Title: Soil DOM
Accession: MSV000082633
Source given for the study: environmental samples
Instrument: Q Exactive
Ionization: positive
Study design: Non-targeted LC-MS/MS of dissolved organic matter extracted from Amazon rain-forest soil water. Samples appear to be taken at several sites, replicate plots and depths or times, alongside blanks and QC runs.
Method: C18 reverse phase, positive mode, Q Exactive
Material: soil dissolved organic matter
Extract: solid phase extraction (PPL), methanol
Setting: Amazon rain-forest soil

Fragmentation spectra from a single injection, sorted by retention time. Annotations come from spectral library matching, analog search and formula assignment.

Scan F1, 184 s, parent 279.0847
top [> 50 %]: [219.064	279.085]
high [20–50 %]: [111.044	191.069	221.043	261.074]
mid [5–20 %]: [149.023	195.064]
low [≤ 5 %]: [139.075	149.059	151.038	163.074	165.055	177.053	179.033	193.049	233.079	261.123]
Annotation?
Likely formula C14H14O6 ([M+H]+, ion C14H15O6+). Confidence 0.95.
Peak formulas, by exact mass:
  111.044 C6H7O2+
  139.075 C8H11O2+
  149.023 C8H5O3+
  149.059 C9H9O2+
  151.038 C8H7O3+
  163.074 C10H11O2+
  177.053 C10H9O3+
  191.069 C11H11O3+ (C3H4O3 lost)
  193.049 C10H9O4+ (C4H6O2 lost)
  195.064 C10H11O4+ (C4H4O2 lost)
  219.064 C12H11O4+ (C2H4O2 lost)
  221.043 C11H9O5+ (C3H6O lost)
  233.079 C13H13O4+ (CH2O2 lost)
  261.074 C14H13O5+ (H2O lost)
  279.085 C14H15O6+ (precursor)

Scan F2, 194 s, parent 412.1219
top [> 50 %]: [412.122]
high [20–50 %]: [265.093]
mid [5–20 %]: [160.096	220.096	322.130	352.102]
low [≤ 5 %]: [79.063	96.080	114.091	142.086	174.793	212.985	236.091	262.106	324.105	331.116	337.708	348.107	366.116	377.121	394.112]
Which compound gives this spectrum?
Best ion formula, uncertain: C18H22NO10+. This ion alone may not settle the call. Confidence 0.67.
Peak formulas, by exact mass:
  96.080 C6H10N+
  114.091 C6H12NO+
  142.086 C7H12NO2+
  160.096 C7H14NO3+
  220.096 C12H14NO3+
  236.091 C12H14NO4+
  262.106 C14H16NO4+
  265.093 C13H15NO5+•
  348.107 C17H18NO7+ (CH2O2 + H2O lost)
  352.102 C16H18NO8+ (C2H4O2 lost)
  366.116 C17H20NO8+ (CH2O2 lost)
  394.112 C18H20NO9+ (H2O lost)
  412.122 C18H22NO10+ (precursor)

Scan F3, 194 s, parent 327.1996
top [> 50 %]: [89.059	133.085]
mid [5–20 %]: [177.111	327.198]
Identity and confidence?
C14H30O8, seen as [M+H]+; assigned to heptaethylene glycol, OCCOCCOCCOCCOCCOCCOCCO. Confidence 0.97.
Peak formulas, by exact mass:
  89.059 C4H9O2+ (*CCOCCO)
  133.085 C6H13O3+ (*CCOCCOCCO)
  177.111 C8H17O4+ (*CCOCCOCCOCCO)
  327.198 C14H31O8+ (precursor)
Ranked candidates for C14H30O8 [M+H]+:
  heptaethylene glycol, OCCOCCOCCOCCOCCOCCOCCO 0.97
  something else 0.03

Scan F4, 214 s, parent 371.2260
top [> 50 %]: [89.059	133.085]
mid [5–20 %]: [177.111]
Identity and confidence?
Ion formula C16H35O9+; adduct and structure open. Confidence 0.99.
Peak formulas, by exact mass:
  89.059 C4H9O2+
  133.085 C6H13O3+
  177.111 C8H17O4+

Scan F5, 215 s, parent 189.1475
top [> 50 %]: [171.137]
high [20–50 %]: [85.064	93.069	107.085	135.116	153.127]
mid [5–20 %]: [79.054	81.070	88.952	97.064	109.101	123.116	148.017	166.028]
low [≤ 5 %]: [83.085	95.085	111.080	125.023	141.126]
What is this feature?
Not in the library, but it fragments like gamma-Decalactone (CCCCCCC1CCC(=O)O1) offset by +18.0106 = +H2O. Ion formula C10H21O3+. The formula is firmer than the structure.
Peak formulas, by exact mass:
  79.054 C6H7+
  81.070 C6H9+
  83.085 C6H11+
  85.064 C5H9O+
  93.069 C7H9+ (C3H12O3 lost)
  95.085 C7H11+ (C3H10O3 lost)
  97.064 C6H9O+ (C4H12O2 lost)
  107.085 C8H11+ (C2H10O3 lost)
  109.101 C8H13+ (C2H8O3 lost)
  111.080 C7H11O+ (C3H10O2 lost)
  135.116 C10H15+ (3 H2O lost)
  153.127 C10H17O+ (2 H2O lost)
  171.137 C10H19O2+ (H2O lost)

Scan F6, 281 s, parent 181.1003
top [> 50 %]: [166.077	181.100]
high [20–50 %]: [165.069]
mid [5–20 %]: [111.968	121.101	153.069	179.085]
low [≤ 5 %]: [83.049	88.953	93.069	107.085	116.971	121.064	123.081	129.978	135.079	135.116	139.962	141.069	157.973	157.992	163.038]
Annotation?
Ion formula C14H13+; adduct and structure open. May be an in-source fragment. Confidence 1.00.
Peak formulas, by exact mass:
  93.069 C7H9+ (C7H4 lost)
  141.069 C11H9+ (C3H4 lost)
  153.069 C12H9+ (C2H4 lost)
  165.069 C13H9+ (CH4 lost)
  166.077 C13H10+•
  181.100 C14H13+ (precursor)

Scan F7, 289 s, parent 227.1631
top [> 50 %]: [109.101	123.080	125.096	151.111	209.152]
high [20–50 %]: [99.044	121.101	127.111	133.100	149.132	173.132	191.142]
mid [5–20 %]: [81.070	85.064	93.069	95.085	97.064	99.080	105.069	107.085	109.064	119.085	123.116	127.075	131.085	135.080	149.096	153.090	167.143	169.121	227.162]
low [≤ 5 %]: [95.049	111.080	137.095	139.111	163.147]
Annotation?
Likely formula C13H22O3 ([M+H]+, ion C13H23O3+). Confidence 0.90.
Peak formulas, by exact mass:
  81.070 C6H9+
  85.064 C5H9O+
  93.069 C7H9+
  95.049 C6H7O+
  95.085 C7H11+
  97.064 C6H9O+
  99.044 C5H7O2+
  99.080 C6H11O+
  105.069 C8H9+
  107.085 C8H11+
  109.064 C7H9O+
  109.101 C8H13+
  111.080 C7H11O+
  119.085 C9H11+
  121.101 C9H13+
  123.080 C8H11O+
  123.116 C9H15+
  125.096 C8H13O+
  127.075 C7H11O2+
  127.111 C8H15O+
  131.085 C10H11+ (C3H12O3 lost)
  133.100 C10H13+ (C3H10O3 lost)
  137.095 C9H13O+ (C4H10O2 lost)
  139.111 C9H15O+ (C4H8O2 lost)
  149.096 C10H13O+ (C3H10O2 lost)
  149.132 C11H17+ (C2H6O3 lost)
  151.111 C10H15O+ (C3H8O2 lost)
  153.090 C9H13O2+ (C4H10O lost)
  167.143 C11H19O+ (C2H4O2 lost)
  169.121 C10H17O2+ (C3H6O lost)
  173.132 C13H17+ (3 H2O lost)
  191.142 C13H19O+ (2 H2O lost)
  209.152 C13H21O2+ (H2O lost)
  227.162 C13H23O3+ (precursor)
Ranked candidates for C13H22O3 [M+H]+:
  6,6-dimethyl-2,5,10-undecanetrione, CC(=O)CCCC(C)(C)C(=O)CCC(C)=O 0.19
  something else 0.81

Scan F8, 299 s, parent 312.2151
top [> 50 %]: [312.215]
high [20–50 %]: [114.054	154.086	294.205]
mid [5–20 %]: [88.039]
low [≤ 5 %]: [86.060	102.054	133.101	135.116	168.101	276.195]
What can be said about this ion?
Ion formula C17H30NO4+; adduct and structure open. Confidence 0.99.
Peak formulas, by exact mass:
  86.060 C4H8NO+
  88.039 C3H6NO2+
  102.054 C4H8NO2+
  114.054 C5H8NO2+
  135.116 C10H15+
  154.086 C8H12NO2+
  168.101 C9H14NO2+
  276.195 C17H26NO2+ (2 H2O lost)
  294.205 C17H28NO3+ (H2O lost)
  312.215 C17H30NO4+ (precursor)

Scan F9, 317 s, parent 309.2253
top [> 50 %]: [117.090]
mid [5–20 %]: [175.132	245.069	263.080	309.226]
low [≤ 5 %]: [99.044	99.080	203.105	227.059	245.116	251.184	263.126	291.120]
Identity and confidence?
Likely formula C15H32O6 ([M+H]+, ion C15H33O6+). Class: Organooxygen compounds. Confidence 0.95.
Peak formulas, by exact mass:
  117.090 C6H13O2+
  175.132 C9H19O3+
  309.226 C15H33O6+ (precursor)
Ranked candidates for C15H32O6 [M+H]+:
  PPG (5), CC(O)COC(C)COC(C)COC(C)COC(C)CO 0.19
  OCCCOCCCOCCCOCCCOCCCO 0.10
  CC(O)COCC(C)OC(C)COCC(C)OC(C)CO 0.08
  CC(O)COC(C)COCC(C)OCC(C)OCC(C)O 0.05
  CC(O)COCC(C)OCC(C)OCC(C)OCC(C)O (in silico) 0.03
  something else 0.55

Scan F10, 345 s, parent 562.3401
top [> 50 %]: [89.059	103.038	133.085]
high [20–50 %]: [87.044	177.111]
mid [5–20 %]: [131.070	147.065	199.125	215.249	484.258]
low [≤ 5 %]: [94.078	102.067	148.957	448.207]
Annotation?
Likely formula C24H48O13 ([M+NH4]+, ion C24H52NO13+). Class: Carboxylic acids and derivatives. Confidence 0.97.
Peak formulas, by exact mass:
  87.044 C4H7O2+
  89.059 C4H9O2+
  103.038 C4H7O3+
  131.070 C6H11O3+
  133.085 C6H13O3+
  147.065 C6H11O4+
  177.111 C8H17O4+
Ranked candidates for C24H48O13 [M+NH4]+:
  CCOC(=O)COCCOCCOCCOCCOCCOCCOCCOCCOCCOCCO (in silico) 0.19
  COC(=O)CCOCCOCCOCCOCCOCCOCCOCCOCCOCCOCCO 0.03
  something else 0.78

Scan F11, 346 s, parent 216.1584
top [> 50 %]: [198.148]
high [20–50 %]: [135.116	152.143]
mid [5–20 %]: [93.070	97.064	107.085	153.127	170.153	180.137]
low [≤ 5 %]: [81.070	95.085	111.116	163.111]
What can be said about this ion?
Likely formula C11H21NO3 ([M+H]+, ion C11H22NO3+). Confidence 1.00.
Peak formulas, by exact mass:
  81.070 C6H9+
  93.070 C7H9+
  95.085 C7H11+
  97.064 C6H9O+
  107.085 C8H11+
  135.116 C10H15+ (CH7NO3 lost)
  152.143 C10H18N+ (CH2O2 + H2O lost)
  153.127 C10H17O+ (CH5NO2 lost)
  163.111 C11H15O+ (2 H2O + NH3 lost)
  170.153 C10H20NO+ (CH2O2 lost)
  180.137 C11H18NO+ (2 H2O lost)
  198.148 C11H20NO2+ (H2O lost)
Ranked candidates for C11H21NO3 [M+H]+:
  11-amino-11-oxoundecanoic acid, NC(=O)CCCCCCCCCC(=O)O (in silico) 0.19
  11-amino-2-oxoundecanoic acid, NCCCCCCCCCC(=O)C(=O)O 0.03
  something else 0.78

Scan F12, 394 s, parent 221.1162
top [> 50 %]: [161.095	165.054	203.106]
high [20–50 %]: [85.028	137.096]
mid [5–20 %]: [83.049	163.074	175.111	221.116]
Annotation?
Ion formula C13H17O3+; adduct and structure open. Confidence 1.00.
Peak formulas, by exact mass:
  83.049 C5H7O+
  85.028 C4H5O2+
  137.096 C9H13O+ (C4H4O2 lost)
  161.095 C11H13O+ (C2H4O2 lost)
  163.074 C10H11O2+ (C3H6O lost)
  165.054 C9H9O3+ (C4H8 lost)
  175.111 C12H15O+ (CH2O2 lost)
  203.106 C13H15O2+ (H2O lost)
  221.116 C13H17O3+ (precursor)

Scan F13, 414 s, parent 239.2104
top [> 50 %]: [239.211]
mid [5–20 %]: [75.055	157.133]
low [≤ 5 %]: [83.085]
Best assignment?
Likely formula C14H26N2O ([M+H]+, ion C14H27N2O+). Confidence 0.96.
Peak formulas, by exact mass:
  75.055 C2H7N2O+
  83.085 C6H11+
  157.133 C8H17N2O+ (C6H10 lost)
  239.211 C14H27N2O+ (precursor)

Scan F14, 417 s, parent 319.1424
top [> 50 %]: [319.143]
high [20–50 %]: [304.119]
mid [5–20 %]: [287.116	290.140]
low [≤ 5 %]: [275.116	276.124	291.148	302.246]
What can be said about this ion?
Ion formula C20H19N2O2+; adduct and structure open. Confidence 1.00.
Peak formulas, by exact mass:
  275.116 C18H15N2O+ (C2H4O lost)
  287.116 C19H15N2O+ (CH4O lost)
  290.140 C19H18N2O+•
  291.148 C19H19N2O+ (CO lost)
  304.119 C19H16N2O2+•
  319.143 C20H19N2O2+ (precursor)

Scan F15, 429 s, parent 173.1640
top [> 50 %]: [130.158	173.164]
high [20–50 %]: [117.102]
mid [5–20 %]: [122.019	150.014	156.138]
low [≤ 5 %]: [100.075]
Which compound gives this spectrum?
Likely formula C9H20N2O ([M+H]+, ion C9H21N2O+). Confidence 0.99.
Peak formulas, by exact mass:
  100.075 C5H10NO+ (C4H11N lost)
  117.102 C5H13N2O+ (C4H8 lost)
  130.158 C8H20N+ (HNCO lost)
  156.138 C9H18NO+ (NH3 lost)
  173.164 C9H21N2O+ (precursor)
Ranked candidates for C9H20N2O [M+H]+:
  1,1-dibutylurea, CCCCN(CCCC)C(N)=O 0.46
  something else 0.54

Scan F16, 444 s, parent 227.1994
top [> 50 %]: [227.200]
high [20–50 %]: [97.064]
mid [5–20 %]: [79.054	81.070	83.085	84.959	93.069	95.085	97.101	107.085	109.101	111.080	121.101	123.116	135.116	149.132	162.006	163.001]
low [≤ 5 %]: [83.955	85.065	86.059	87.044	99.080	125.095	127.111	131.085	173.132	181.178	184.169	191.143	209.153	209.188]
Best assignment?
Ion formula C14H27O2+; adduct and structure open. Confidence 1.00.
Peak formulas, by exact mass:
  79.054 C6H7+
  81.070 C6H9+
  83.085 C6H11+
  85.065 C5H9O+
  87.044 C4H7O2+
  93.069 C7H9+
  95.085 C7H11+
  97.064 C6H9O+
  97.101 C7H13+
  99.080 C6H11O+
  107.085 C8H11+
  109.101 C8H13+
  111.080 C7H11O+
  121.101 C9H13+
  123.116 C9H15+
  125.095 C8H13O+
  127.111 C8H15O+
  149.132 C11H17+ (C3H10O2 lost)
  209.188 C14H25O+ (H2O lost)
  227.200 C14H27O2+ (precursor)

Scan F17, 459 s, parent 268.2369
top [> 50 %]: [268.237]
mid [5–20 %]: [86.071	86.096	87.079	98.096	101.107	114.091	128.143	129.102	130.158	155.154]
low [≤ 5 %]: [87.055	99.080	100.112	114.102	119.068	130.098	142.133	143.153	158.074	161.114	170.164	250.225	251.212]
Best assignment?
Level 4: C15H30N3O+.
Peak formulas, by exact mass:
  86.071 C3H8N3+
  86.096 C5H12N+
  87.055 C3H7N2O+
  98.096 C6H12N+
  99.080 C6H11O+
  100.112 C6H14N+
  101.107 C5H13N2+
  114.091 C6H12NO+
  114.102 C5H12N3+
  128.143 C8H18N+
  129.102 C6H13N2O+
  130.158 C8H20N+
  142.133 C7H16N3+
  143.153 C8H19N2+
  155.154 C9H19N2+
  170.164 C9H20N3+ (C6H10O lost)
  268.237 C15H30N3O+ (precursor)

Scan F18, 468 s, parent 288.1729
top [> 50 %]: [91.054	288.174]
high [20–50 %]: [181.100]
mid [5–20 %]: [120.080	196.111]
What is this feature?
C21H21N, seen as [M+H]+. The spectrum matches Tribenzylamine, c1ccc(CN(Cc2ccccc2)Cc2ccccc2)cc1 (MSI level 2).
Peak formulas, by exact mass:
  91.054 C7H7+ benzyl/tropylium
  120.080 C8H10N+
  181.100 C14H13+
  196.111 C14H14N+ (*N(Cc1ccccc1)Cc1ccccc1)
  288.174 C21H22N+ (precursor)
